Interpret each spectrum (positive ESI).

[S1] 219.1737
77.0378 (100) = C6H5+
91.0534 (86) = C7H7+
65.0383 (62) = C5H5+
128.0606 (36)
115.0532 (28) = C9H7+
89.0387 (27) = C7H5+
117.0696 (26) = C9H9+
79.0533 (23) = C6H7+
105.0708 (23) = C8H9+
78.0413 (20)
127.0500 (19)
103.0532 (19) = C8H7+
55.0530 (19) = C4H7+
102.0482 (15)
Annotation: Ion formula C15H23O+; adduct and structure open. Estimated probability 0.99. Retention 105 s.

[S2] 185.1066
80.0492 (100) = C5H6N+
65.0388 (84) = C5H5+
53.0383 (70) = C4H5+
54.0344 (70) = C3H4N+
89.0377 (61) = C7H5+
66.0460 (53)
81.0561 (53)
77.0386 (50) = C6H5+
139.0520 (50)
51.0222 (43) = C4H3+
93.0558 (30)
140.0500 (26) = C10H6N+
63.0212 (25) = C5H3+
82.0616 (21)
Annotation: Likely formula C12H12N2 ([M+H]+, ion C12H13N2+). Estimated probability 0.97. Retention 108 s.

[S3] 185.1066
80.0481 (100) = C5H6N+
65.0380 (75) = C5H5+
51.0222 (58) = C4H3+
53.0375 (42) = C4H5+
81.0550 (41)
139.0550 (36) = C11H7+
54.0422 (33)
66.0456 (32)
89.0385 (30) = C7H5+
92.0489 (26) = C6H6N+
140.0487 (24) = C10H6N+
114.0452 (19)
107.0590 (17) = C6H7N2+
77.0372 (16) = C6H5+
Annotation: Likely formula C12H12N2 ([M+H]+, ion C12H13N2+). Estimated probability 0.99. Retention 108 s.

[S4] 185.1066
80.0494 (100) = C5H6N+
66.0458 (67)
53.0392 (57) = C4H5+
51.0221 (55) = C4H3+
65.0377 (52) = C5H5+
92.0492 (40) = C6H6N+
140.0527 (38)
81.0540 (37)
54.0410 (34)
63.0231 (29) = C5H3+
139.0534 (23) = C11H7+
107.0615 (20) = C6H7N2+
53.0214 (19)
166.0633 (18)
Annotation: Likely formula C12H12N2 ([M+H]+, ion C12H13N2+). Estimated probability 0.97. Retention 108 s.

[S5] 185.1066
80.0482 (100) = C5H6N+
65.0383 (50) = C5H5+
53.0374 (47) = C4H5+
63.0213 (42) = C5H3+
81.0521 (37)
51.0220 (30) = C4H3+
139.0542 (30) = C11H7+
77.0366 (25)
67.0384 (21)
113.0389 (20) = C9H5+
54.0420 (20)
140.0499 (20) = C10H6N+
93.0582 (16)
107.0594 (16) = C6H7N2+
Annotation: Likely formula C12H12N2 ([M+H]+, ion C12H13N2+). Estimated probability 0.98. Retention 109 s.

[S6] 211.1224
65.0371 (100) = C5H5+
139.0533 (87) = C11H7+
167.0723 (71)
140.0492 (70) = C10H6N+
77.0380 (64) = C6H5+
91.0534 (54) = C7H7+
51.0224 (53) = C4H3+
101.0373 (51) = C8H5+
166.0670 (40)
52.0298 (35)
168.0756 (35)
118.0629 (29)
66.0478 (27)
115.0498 (26)
Annotation: Likely formula C14H14N2 ([M+H]+, ion C14H15N2+). Estimated probability 0.87. Retention 109 s.
Possible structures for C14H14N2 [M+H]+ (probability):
N,N-diphenylaziridin-1-amine, c1ccc(N(c2ccccc2)N2CC2)cc1: 0.07
2-ethenyl-1,1-diphenylhydrazine, C=CNN(c1ccccc1)c1ccccc1: 0.05
none of these: 0.88

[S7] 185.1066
80.0494 (100) = C5H6N+
65.0373 (80) = C5H5+
66.0460 (60)
139.0518 (52)
53.0379 (47) = C4H5+
51.0228 (38) = C4H3+
115.0543 (36) = C9H7+
93.0564 (30)
52.0248 (28)
164.0418 (28)
89.0395 (27) = C7H5+
107.0600 (23) = C6H7N2+
92.0486 (21) = C6H6N+
78.0308 (20)
Annotation: Likely formula C12H12N2 ([M+H]+, ion C12H13N2+). Estimated probability 0.97. Retention 110 s.

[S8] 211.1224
139.0544 (100) = C11H7+
77.0385 (88) = C6H5+
51.0224 (88) = C4H3+
167.0713 (77)
65.0379 (75) = C5H5+
91.0531 (62) = C7H7+
117.0582 (49)
166.0640 (44) = C12H8N+
128.0600 (44)
78.0439 (42)
93.0551 (28)
66.0439 (27)
54.0338 (24) = C3H4N+
140.0481 (23) = C10H6N+
Annotation: Likely formula C14H14N2 ([M+H]+, ion C14H15N2+). Estimated probability 0.86. Retention 111 s.
Possible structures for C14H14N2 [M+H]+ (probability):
N,N-diphenylaziridin-1-amine, c1ccc(N(c2ccccc2)N2CC2)cc1: 0.07
2-ethenyl-1,1-diphenylhydrazine, C=CNN(c1ccccc1)c1ccccc1: 0.05
none of these: 0.88

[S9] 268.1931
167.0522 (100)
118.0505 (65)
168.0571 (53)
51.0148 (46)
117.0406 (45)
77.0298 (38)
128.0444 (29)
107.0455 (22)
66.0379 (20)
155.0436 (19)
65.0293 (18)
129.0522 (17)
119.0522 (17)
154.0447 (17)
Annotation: No annotation. Retention 113 s.

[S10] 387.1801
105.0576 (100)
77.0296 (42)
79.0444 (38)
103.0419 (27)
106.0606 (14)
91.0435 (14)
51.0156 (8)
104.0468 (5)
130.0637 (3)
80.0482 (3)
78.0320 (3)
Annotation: Unassigned. Retention 117 s.

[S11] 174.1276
74.0153 (100)
89.0377 (43) = C7H5+
51.0224 (27) = C4H3+
77.0377 (25) = C6H5+
63.0224 (23) = C5H3+
65.0374 (22) = C5H5+
75.0232 (20)
115.0542 (16) = C9H7+
102.0439 (14)
73.0072 (13)
91.0507 (10)
76.0247 (9)
83.9777 (6)
116.0581 (5)
Annotation: Ion formula C12H16N+; adduct and structure open. Estimated probability 1.00. Retention 129 s.

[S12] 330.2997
87.0432 (100) = C4H7O2+
70.0649 (96) = C4H8N+
57.0696 (62) = C4H9+
55.0535 (30) = C4H7+
279.0945 (19)
88.0466 (19)
88.0761 (17) = C4H10NO+
158.0974 (15)
121.0838 (14)
130.0760 (13)
62.9282 (11)
91.0507 (9)
160.0738 (9)
298.1491 (8)
Annotation: Ion formula C19H40NO3+; adduct and structure open. Estimated probability 0.99. Retention 130 s.

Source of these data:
Organism or sample type: Antarctic bacteria
Instrument: Agilent QTOF
Sample: medium: ISP4
Dataset: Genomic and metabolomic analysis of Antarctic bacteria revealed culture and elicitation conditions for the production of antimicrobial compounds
